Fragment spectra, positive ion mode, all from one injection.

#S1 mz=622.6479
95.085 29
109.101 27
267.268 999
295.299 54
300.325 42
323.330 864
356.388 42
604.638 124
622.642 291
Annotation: Tentative composition C41H84NO2+. Estimated probability 0.86. Retention time: 68.2 min.
Assigned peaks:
  622.642: C41H84NO2+ precursor
  604.638: C41H82NO+
  356.388: C23H50NO+
  323.330: C22H43O+
  300.325: C19H42NO+
  295.299: C20H39O+
  267.268: C18H35O+

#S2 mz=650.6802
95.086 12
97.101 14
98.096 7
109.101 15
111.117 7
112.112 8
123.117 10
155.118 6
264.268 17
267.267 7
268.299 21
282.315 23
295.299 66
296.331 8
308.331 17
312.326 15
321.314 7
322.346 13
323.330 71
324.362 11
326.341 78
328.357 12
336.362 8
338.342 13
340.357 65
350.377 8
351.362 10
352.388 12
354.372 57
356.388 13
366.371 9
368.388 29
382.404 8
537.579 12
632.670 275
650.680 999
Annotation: Tentative composition C43H88NO2+. Estimated probability 0.61. Retention time: 67.8 min.
Assigned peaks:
  650.680: C43H88NO2+ precursor
  632.670: C43H86NO+
  368.388: C24H50NO+
  356.388: C23H50NO+
  354.372: C23H48NO+
  340.357: C22H46NO+
  338.342: C22H44NO+
  328.357: C21H46NO+
  326.341: C21H44NO+
  323.330: C22H43O+
  322.346: C22H44N+
  312.326: C20H42NO+
  308.331: C21H42N+
  295.299: C20H39O+
  282.315: C19H40N+
  268.299: C18H38N+
  264.268: C18H34N+
  109.101: C8H13+
  97.101: C7H13+
  95.086: C7H11+

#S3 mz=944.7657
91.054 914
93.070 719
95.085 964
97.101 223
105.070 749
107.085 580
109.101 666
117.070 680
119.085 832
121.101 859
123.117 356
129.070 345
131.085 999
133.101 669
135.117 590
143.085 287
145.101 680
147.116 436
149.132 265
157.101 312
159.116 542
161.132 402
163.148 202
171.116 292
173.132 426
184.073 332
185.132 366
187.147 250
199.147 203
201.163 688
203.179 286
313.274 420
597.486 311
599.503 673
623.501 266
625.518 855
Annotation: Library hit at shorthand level: TG 58:10 | C61H98O6 | [M+NH4]+. (triacylglycerol). Retention time: 69.0 min.
Assigned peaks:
  625.518: C41H69O4+
  623.501: C41H67O4+
  599.503: C39H67O4+
  597.486: C39H65O4+
  203.179: C15H23+
  201.163: C15H21+
  199.147: C15H19+
  187.147: C14H19+
  185.132: C14H17+
  184.073: C9H12O4+•
  173.132: C13H17+
  171.116: C13H15+
  163.148: C12H19+
  161.132: C12H17+
  159.116: C12H15+
  157.101: C12H13+
  149.132: C11H17+
  147.116: C11H15+
  145.101: C11H13+
  143.085: C11H11+
  135.117: C10H15+
  133.101: C10H13+
  131.085: C10H11+
  129.070: C10H9+
  123.117: C9H15+
  121.101: C9H13+
  119.085: C9H11+
  117.070: C9H9+
  109.101: C8H13+
  107.085: C8H11+
  105.070: C8H9+
  97.101: C7H13+
  95.085: C7H11+
  93.070: C7H9+
  91.054: C7H7+

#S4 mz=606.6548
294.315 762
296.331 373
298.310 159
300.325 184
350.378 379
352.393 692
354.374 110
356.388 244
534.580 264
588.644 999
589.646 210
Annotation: Tentative composition C41H84NO+. Estimated probability 0.61. Retention time: 70.1 min.
Chance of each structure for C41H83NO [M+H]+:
  CCCCCCCCC=CCCCCCCCC[N+](C)([O-])CCCCCCCCCCCCCCCCCCCCCC (in silico) 0.19
  not listed 0.81
Assigned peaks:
  588.644: C41H82N+
  356.388: C23H50NO+
  354.374: C23H48NO+
  352.393: C24H50N+
  350.378: C24H48N+
  300.325: C19H42NO+
  298.310: C19H40NO+
  296.331: C20H42N+
  294.315: C20H40N+

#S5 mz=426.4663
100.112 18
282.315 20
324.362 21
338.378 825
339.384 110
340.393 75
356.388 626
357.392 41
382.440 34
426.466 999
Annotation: The ion is C28H60NO+. Likely class: Organonitrogen compounds. Estimated probability 0.98. Retention time: 68.1 min.
Assigned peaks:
  426.466: C28H60NO+ precursor
  382.440: C26H56N+
  356.388: C23H50NO+
  340.393: C23H50N+
  338.378: C23H48N+

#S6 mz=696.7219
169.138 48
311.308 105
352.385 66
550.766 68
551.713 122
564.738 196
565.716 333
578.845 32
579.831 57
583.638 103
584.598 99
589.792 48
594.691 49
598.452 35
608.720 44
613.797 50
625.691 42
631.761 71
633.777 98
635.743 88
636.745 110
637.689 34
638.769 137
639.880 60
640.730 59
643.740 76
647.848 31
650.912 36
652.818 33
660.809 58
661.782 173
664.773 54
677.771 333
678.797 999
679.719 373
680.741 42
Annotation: Not annotated. Retention time: 68.0 min.

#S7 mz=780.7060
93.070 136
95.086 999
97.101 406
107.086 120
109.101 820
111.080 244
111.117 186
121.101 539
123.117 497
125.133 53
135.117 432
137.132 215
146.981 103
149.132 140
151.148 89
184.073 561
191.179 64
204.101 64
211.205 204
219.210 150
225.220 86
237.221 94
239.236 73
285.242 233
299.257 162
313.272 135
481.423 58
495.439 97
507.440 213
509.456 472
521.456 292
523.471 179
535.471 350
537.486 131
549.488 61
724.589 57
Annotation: triacylglycerol; TG 45:1; C48H90O6; [M+NH4]+. Retention time: 69.2 min.
Assigned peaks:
  549.488: C35H65O4+
  537.486: C34H65O4+
  535.471: C34H63O4+
  523.471: C33H63O4+
  521.456: C33H61O4+
  509.456: C32H61O4+
  507.440: C32H59O4+
  495.439: C31H59O4+
  481.423: C30H57O4+
  313.272: C19H37O3+
  299.257: C18H35O3+
  285.242: C17H33O3+
  239.236: C16H31O+
  237.221: C16H29O+
  225.220: C15H29O+
  219.210: C16H27+
  211.205: C14H27O+
  204.101: C12H14NO2+
  191.179: C14H23+
  151.148: C11H19+
  149.132: C11H17+
  137.132: C10H17+
  135.117: C10H15+
  125.133: C9H17+
  123.117: C9H15+
  121.101: C9H13+
  111.117: C8H15+
  111.080: C7H11O+
  109.101: C8H13+
  107.086: C8H11+
  97.101: C7H13+
  95.086: C7H11+
  93.070: C7H9+

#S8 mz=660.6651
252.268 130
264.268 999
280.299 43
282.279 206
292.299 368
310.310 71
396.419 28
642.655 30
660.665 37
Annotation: Fragments are those of a ceramide. Mass fits Cer 44:1;O2, C44H87NO3, as [M+H-H2O]+. Sum composition; the individual chains are not resolved. Retention time: 67.2 min.
Assigned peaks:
  660.665: C44H86NO2+ precursor
  310.310: C20H40NO+
  292.299: C20H38N+
  282.279: C18H36NO+
  280.299: C19H38N+
  264.268: C18H34N+
  252.268: C17H34N+

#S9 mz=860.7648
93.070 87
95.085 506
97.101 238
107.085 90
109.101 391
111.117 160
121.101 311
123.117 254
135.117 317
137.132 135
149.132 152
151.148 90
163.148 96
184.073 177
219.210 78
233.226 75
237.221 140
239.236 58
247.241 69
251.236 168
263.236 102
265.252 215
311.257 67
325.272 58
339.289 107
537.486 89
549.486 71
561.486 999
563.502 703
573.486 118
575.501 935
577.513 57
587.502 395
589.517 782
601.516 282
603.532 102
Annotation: triacylglycerol; TG 51:3; C54H98O6; [M+NH4]+. Retention time: 70.2 min.
Assigned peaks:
  603.532: C39H71O4+
  601.516: C39H69O4+
  589.517: C38H69O4+
  587.502: C38H67O4+
  575.501: C37H67O4+
  573.486: C37H65O4+
  563.502: C36H67O4+
  561.486: C36H65O4+
  549.486: C35H65O4+
  537.486: C34H65O4+
  339.289: C21H39O3+
  325.272: C20H37O3+
  311.257: C19H35O3+
  265.252: C18H33O+
  263.236: C18H31O+
  251.236: C17H31O+
  247.241: C18H31+
  239.236: C16H31O+
  237.221: C16H29O+
  233.226: C17H29+
  219.210: C16H27+
  163.148: C12H19+
  151.148: C11H19+
  149.132: C11H17+
  137.132: C10H17+
  135.117: C10H15+
  123.117: C9H15+
  121.101: C9H13+
  111.117: C8H15+
  109.101: C8H13+
  107.085: C8H11+
  97.101: C7H13+
  95.085: C7H11+
  93.070: C7H9+

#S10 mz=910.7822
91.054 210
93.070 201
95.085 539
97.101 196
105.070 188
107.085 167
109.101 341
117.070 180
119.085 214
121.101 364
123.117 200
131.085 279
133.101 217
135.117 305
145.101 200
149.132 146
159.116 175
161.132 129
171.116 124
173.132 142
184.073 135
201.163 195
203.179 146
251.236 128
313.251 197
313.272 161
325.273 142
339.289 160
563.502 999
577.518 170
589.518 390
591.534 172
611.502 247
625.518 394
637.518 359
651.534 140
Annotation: Level 3: TG 55:6 | C58H100O6 | [M+NH4]+. Sum composition; the individual chains are not resolved. Retention time: 70.1 min.
Assigned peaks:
  651.534: C43H71O4+
  637.518: C42H69O4+
  625.518: C41H69O4+
  611.502: C40H67O4+
  591.534: C38H71O4+
  589.518: C38H69O4+
  577.518: C37H69O4+
  563.502: C36H67O4+
  339.289: C21H39O3+
  325.273: C20H37O3+
  313.272: C19H37O3+
  313.251: C22H33O+
  251.236: C17H31O+
  203.179: C15H23+
  201.163: C15H21+
  173.132: C13H17+
  171.116: C13H15+
  161.132: C12H17+
  159.116: C12H15+
  149.132: C11H17+
  145.101: C11H13+
  135.117: C10H15+
  133.101: C10H13+
  131.085: C10H11+
  123.117: C9H15+
  121.101: C9H13+
  119.085: C9H11+
  117.070: C9H9+
  109.101: C8H13+
  107.085: C8H11+
  105.070: C8H9+
  97.101: C7H13+
  95.085: C7H11+
  93.070: C7H9+
  91.054: C7H7+

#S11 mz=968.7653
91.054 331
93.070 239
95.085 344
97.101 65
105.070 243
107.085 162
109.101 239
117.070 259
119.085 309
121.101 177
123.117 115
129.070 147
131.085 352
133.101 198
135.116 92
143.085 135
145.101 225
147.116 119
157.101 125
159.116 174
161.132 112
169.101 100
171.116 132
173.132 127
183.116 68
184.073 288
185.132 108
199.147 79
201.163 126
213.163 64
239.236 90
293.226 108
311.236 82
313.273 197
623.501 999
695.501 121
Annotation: [M+NH4]+ of TG 60:12, C63H98O6 (rule-based lipid annotation). Retention time: 69.1 min.
Assigned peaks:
  695.501: C47H67O4+
  623.501: C41H67O4+
  313.273: C19H37O3+
  311.236: C22H31O+
  293.226: C22H29+
  239.236: C16H31O+
  213.163: C16H21+
  201.163: C15H21+
  199.147: C15H19+
  185.132: C14H17+
  183.116: C14H15+
  173.132: C13H17+
  171.116: C13H15+
  169.101: C13H13+
  161.132: C12H17+
  159.116: C12H15+
  157.101: C12H13+
  147.116: C11H15+
  145.101: C11H13+
  143.085: C11H11+
  135.116: C10H15+
  133.101: C10H13+
  131.085: C10H11+
  129.070: C10H9+
  123.117: C9H15+
  121.101: C9H13+
  119.085: C9H11+
  117.070: C9H9+
  109.101: C8H13+
  107.085: C8H11+
  105.070: C8H9+
  97.101: C7H13+
  95.085: C7H11+
  93.070: C7H9+
  91.054: C7H7+

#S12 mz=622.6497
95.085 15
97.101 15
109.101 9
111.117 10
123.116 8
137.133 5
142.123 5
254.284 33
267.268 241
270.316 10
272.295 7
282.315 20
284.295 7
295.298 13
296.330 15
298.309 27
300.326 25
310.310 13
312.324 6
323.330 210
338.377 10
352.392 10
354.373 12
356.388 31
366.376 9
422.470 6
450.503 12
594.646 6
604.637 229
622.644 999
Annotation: Tentative composition C41H84NO2+. Estimated probability 0.86. Retention time: 67.2 min.
Assigned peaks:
  622.644: C41H84NO2+ precursor
  604.637: C41H82NO+
  450.503: C31H64N+
  356.388: C23H50NO+
  354.373: C23H48NO+
  338.377: C23H48N+
  323.330: C22H43O+
  310.310: C20H40NO+
  300.326: C19H42NO+
  298.309: C19H40NO+
  296.330: C20H42N+
  295.298: C20H39O+
  282.315: C19H40N+
  270.316: C18H40N+
  267.268: C18H35O+
  254.284: C17H36N+
  111.117: C8H15+
  97.101: C7H13+
  95.085: C7H11+

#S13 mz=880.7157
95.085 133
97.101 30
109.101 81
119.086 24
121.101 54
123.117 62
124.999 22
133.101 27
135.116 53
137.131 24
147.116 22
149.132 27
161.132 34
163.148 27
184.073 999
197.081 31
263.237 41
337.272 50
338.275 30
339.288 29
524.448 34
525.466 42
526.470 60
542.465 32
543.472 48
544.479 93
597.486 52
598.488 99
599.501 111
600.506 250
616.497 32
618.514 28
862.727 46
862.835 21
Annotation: Lipid: PC O-44:4 (C52H98NO7P, [M+H]+). Retention time: 69.3 min.
Assigned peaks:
  599.501: C39H67O4+
  597.486: C32H70O7P+
  543.472: C36H63O3+
  525.466: C36H61O2+
  337.272: C21H37O3+
  263.237: C18H31O+
  184.073: C5H15NO4P+
  135.116: C10H15+
  123.117: C9H15+
  121.101: C9H13+
  109.101: C8H13+
  95.085: C7H11+

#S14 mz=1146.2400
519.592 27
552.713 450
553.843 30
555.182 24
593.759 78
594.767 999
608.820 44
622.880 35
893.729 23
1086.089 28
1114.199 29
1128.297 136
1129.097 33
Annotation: No annotation. Retention time: 68.5 min.

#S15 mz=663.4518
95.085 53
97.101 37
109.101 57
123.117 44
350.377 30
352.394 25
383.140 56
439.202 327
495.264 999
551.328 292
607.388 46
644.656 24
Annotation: C42H63O4P, seen as [M+H]+. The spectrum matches Tris(2,4-di-tert-butylphenyl)phosphate, CC(C)(C)c1ccc(OP(=O)(Oc2ccc(C(C)(C)C)cc2C(C)(C)C)Oc2ccc(C(C)(C)C)cc2C(C)(C)C)c(C(C)(C)C)c1 (MSI level 2). (Organic acids and derivatives > Organic phosphoric acids and derivatives). Retention time: 66.8 min.
Assigned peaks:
  607.388: C38H56O4P+
  551.328: C34H48O4P+
  495.264: C30H40O4P+
  439.202: C26H32O4P+
  383.140: C22H24O4P+

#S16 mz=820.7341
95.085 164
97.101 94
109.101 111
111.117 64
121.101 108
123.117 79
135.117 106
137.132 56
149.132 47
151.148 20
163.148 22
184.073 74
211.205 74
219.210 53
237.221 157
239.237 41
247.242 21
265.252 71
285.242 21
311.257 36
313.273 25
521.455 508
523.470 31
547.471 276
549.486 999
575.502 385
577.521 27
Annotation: Level 3: TG 48:2 | C51H94O6 | [M+NH4]+. Retention time: 69.6 min.
Assigned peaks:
  575.502: C37H67O4+
  549.486: C35H65O4+
  547.471: C35H63O4+
  521.455: C33H61O4+
  265.252: C18H33O+
  239.237: C16H31O+
  237.221: C16H29O+
  219.210: C16H27+
  211.205: C14H27O+
  149.132: C11H17+
  137.132: C10H17+
  135.117: C10H15+
  123.117: C9H15+
  121.101: C9H13+
  111.117: C8H15+
  109.101: C8H13+
  97.101: C7H13+
  95.085: C7H11+

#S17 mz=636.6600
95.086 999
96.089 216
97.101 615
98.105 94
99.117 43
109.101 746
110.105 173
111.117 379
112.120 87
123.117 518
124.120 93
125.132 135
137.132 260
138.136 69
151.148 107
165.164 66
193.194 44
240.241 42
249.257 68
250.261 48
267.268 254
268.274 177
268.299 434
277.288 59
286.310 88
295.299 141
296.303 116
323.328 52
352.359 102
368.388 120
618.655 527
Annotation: The ion is C42H86NO2+. Estimated probability 0.93. Retention time: 67.0 min.
Assigned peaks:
  618.655: C42H84NO+
  368.388: C24H50NO+
  352.359: C23H46NO+
  323.328: C22H43O+
  295.299: C20H39O+
  286.310: C18H40NO+
  277.288: C20H37+
  268.299: C18H38N+
  267.268: C18H35O+
  249.257: C18H33+
  193.194: C14H25+
  165.164: C12H21+
  151.148: C11H19+
  137.132: C10H17+
  125.132: C9H17+
  123.117: C9H15+
  111.117: C8H15+
  109.101: C8H13+
  99.117: C7H15+
  97.101: C7H13+
  95.086: C7H11+

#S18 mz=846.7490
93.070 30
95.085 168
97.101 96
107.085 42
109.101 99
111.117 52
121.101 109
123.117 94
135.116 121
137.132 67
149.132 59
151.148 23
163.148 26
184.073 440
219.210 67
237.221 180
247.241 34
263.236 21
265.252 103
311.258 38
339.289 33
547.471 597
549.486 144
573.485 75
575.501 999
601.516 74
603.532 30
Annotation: Level 3: TG 50:3 | C53H96O6 | [M+NH4]+. Only the total of carbons and double bonds is known. Retention time: 69.6 min.
Assigned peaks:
  601.516: C39H69O4+
  575.501: C37H67O4+
  573.485: C37H65O4+
  549.486: C35H65O4+
  547.471: C35H63O4+
  265.252: C18H33O+
  237.221: C16H29O+
  219.210: C16H27+
  149.132: C11H17+
  137.132: C10H17+
  135.116: C10H15+
  123.117: C9H15+
  121.101: C9H13+
  111.117: C8H15+
  109.101: C8H13+
  107.085: C8H11+
  97.101: C7H13+
  95.085: C7H11+

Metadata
Sample origin: Homo sapiens
Acquired on: LTQ Orbitrap Velos
Study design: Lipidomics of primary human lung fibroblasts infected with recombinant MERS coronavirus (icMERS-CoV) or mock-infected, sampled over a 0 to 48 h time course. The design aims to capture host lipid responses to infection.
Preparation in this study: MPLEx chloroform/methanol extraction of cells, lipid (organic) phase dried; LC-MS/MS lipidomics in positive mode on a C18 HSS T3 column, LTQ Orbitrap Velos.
Material: primary lung fibroblasts
Time: 12 h
Treatment: icMERS-CoV infection
Method: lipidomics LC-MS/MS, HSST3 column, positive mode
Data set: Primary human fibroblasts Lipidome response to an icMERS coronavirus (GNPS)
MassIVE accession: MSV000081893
